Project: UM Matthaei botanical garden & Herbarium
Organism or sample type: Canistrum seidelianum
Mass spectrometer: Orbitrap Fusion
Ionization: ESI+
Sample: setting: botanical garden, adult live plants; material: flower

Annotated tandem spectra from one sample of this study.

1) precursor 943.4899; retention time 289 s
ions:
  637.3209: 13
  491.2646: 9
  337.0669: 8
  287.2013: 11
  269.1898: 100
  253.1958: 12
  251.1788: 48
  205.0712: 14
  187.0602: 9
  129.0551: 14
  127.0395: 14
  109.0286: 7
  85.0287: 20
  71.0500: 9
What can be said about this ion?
C47H75O19+; most likely C47H74O19 as [M+H]+. No structure assigned. Class: Steroids and steroid derivatives. (p = 0.95).
Fragment ions: 637.3209 C33H49O12+; 491.2646 C27H39O8+; 287.2013 C19H27O2+; 269.1898 C19H25O+; 253.1958 C19H25+; 251.1788 C19H23+; 205.0712 C8H13O6+; 187.0602 C8H11O5+; 129.0551 C6H9O3+; 127.0395 C6H7O3+; 109.0286 C6H5O2+; 85.0287 C4H5O2+; 71.0500 C4H7O+

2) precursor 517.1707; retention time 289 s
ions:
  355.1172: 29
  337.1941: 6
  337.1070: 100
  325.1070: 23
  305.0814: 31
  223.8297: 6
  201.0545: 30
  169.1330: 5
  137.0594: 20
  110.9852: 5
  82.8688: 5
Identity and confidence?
Ion formula C26H29O11+; adduct and structure open. Class: 2-arylbenzofuran flavonoids. (p = 0.99).
Fragment ions: 355.1172 C20H19O6+; 337.1070 C20H17O5+; 325.1070 C19H17O5+; 305.0814 C19H13O4+; 201.0545 C12H9O3+; 137.0594 C8H9O2+

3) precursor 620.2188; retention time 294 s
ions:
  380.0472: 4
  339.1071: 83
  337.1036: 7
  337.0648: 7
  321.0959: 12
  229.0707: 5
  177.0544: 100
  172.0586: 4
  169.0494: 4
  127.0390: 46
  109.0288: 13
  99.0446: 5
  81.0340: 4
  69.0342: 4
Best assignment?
C26H38NO16+; most likely C26H34O16 as [M+NH4]+. No structure assigned. Class: Cinnamic acids and derivatives. (p = 0.98).
Fragment ions: 380.0472 C12H14NO13+; 339.1071 C16H19O8+; 321.0959 C16H17O7+; 229.0707 C10H13O6+; 177.0544 C10H9O3+; 169.0494 C8H9O4+; 127.0390 C6H7O3+; 109.0288 C6H5O2+; 99.0446 C5H7O2+; 81.0340 C5H5O+; 69.0342 C4H5O+

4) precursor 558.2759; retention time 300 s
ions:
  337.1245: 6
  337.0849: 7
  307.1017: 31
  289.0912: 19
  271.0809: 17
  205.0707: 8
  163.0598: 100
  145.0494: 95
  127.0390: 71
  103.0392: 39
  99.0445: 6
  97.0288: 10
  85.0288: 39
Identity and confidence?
C23H44NO14+; most likely C23H40O14 as [M+NH4]+. No structure assigned. (p = 0.98).
Fragment ions: 307.1017 C12H19O9+; 289.0912 C12H17O8+; 271.0809 C12H15O7+; 205.0707 C8H13O6+; 163.0598 C6H11O5+; 145.0494 C6H9O4+; 127.0390 C6H7O3+; 103.0392 C4H7O3+; 99.0445 C5H7O2+; 97.0288 C5H5O2+; 85.0288 C4H5O2+

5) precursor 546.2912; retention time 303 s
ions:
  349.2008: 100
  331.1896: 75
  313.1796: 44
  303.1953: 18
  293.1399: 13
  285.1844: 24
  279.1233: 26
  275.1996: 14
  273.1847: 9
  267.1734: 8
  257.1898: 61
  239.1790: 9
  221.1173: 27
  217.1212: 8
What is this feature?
C26H44NO11+; most likely C26H40O11 as [M+NH4]+. No structure assigned. (p = 0.90).
Fragment ions: 349.2008 C20H29O5+; 303.1953 C19H27O3+; 293.1399 C16H21O5+; 285.1844 C19H25O2+; 279.1233 C15H19O5+; 275.1996 C18H27O2+; 273.1847 C18H25O2+; 267.1734 C19H23O+; 257.1898 C18H25O+; 239.1790 C18H23+; 221.1173 C13H17O3+
